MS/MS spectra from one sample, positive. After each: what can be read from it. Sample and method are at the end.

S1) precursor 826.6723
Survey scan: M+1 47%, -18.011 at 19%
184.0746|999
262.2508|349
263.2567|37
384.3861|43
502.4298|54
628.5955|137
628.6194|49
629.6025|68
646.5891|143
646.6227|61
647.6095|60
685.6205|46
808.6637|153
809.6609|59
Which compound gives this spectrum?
ether phosphatidylcholine; PC O-40:3; C48H92NO7P; [M+H]+. RT = 330 s Collision energy 20.

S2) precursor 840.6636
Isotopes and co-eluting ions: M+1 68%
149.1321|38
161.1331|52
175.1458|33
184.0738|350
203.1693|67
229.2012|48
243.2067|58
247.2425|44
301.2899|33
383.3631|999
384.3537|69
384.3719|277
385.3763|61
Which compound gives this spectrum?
No confident match or formula. RT = 331 s Collision energy 20.

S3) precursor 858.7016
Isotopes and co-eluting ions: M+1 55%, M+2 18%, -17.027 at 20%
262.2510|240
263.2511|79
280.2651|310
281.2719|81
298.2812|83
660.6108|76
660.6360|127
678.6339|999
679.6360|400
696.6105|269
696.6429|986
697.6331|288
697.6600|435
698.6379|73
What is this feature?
Ion C49H96NO10+, likely [M+H]+ of C49H95NO10; structure open. Likely class: Sphingolipids. Estimated probability 0.94. RT = 332 s Collision energy 20.
Peak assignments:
- 697.6331 C43H85O6+
- 696.6429 C47H84O3+•
- 696.6105 C42H82NO6+
- 678.6339 C47H82O2+•
- 660.6108 C39H82NO6+

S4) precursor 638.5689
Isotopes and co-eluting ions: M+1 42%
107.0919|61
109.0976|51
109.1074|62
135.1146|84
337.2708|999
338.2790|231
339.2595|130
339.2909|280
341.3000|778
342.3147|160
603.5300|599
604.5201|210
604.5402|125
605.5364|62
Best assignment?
[M+NH4]+ of DG 18:1_18:1, C39H72O5 (rule-based lipid annotation). Chain lengths come from the fragments; sn-positions and double-bond positions are open. RT = 332 s Collision energy 20.
Peak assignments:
- 604.5402 C39H72O4+•
- 342.3147 C24H40N+
- 339.2909 C21H39O3+

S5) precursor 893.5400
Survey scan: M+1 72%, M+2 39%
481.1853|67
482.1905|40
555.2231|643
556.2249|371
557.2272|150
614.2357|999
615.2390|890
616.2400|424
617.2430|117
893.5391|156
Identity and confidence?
Unknown. RT = 333 s Collision energy 20.

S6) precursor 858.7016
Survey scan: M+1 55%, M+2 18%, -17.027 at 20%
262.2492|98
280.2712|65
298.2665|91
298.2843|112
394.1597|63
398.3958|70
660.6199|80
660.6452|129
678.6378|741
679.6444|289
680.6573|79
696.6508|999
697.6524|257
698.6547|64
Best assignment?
Ion C49H96NO10+, likely [M+H]+ of C49H95NO10; structure open. Estimated probability 0.93. RT = 333 s Collision energy 20.
Peak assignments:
- 696.6508 C43H86NO5+
- 680.6573 C43H86NO4+
- 678.6378 C43H84NO4+
- 660.6452 C47H82N+

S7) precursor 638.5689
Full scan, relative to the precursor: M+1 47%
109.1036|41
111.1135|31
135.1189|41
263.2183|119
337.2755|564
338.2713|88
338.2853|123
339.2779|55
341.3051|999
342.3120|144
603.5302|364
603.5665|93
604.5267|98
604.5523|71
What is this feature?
Lipid: DG 18:0_18:2 (C39H72O5, [M+NH4]+). RT = 334 s Collision energy 20.
Peak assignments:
- 341.3051 C21H41O3+
- 338.2853 C24H36N+
- 337.2755 C21H37O3+

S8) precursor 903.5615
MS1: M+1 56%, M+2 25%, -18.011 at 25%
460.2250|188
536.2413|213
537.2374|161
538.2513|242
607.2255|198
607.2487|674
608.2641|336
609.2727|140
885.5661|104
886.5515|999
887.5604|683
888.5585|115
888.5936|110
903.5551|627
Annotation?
Unassigned. RT = 334 s Collision energy 20.

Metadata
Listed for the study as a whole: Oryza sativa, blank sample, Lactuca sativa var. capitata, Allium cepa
Mass spectrometer: Waters Xevo G2 Q-Tof
Sample: organism: Sesamum indicum; tissue: leaf, stem; growth med: soil (promix and vermiculite)
Title: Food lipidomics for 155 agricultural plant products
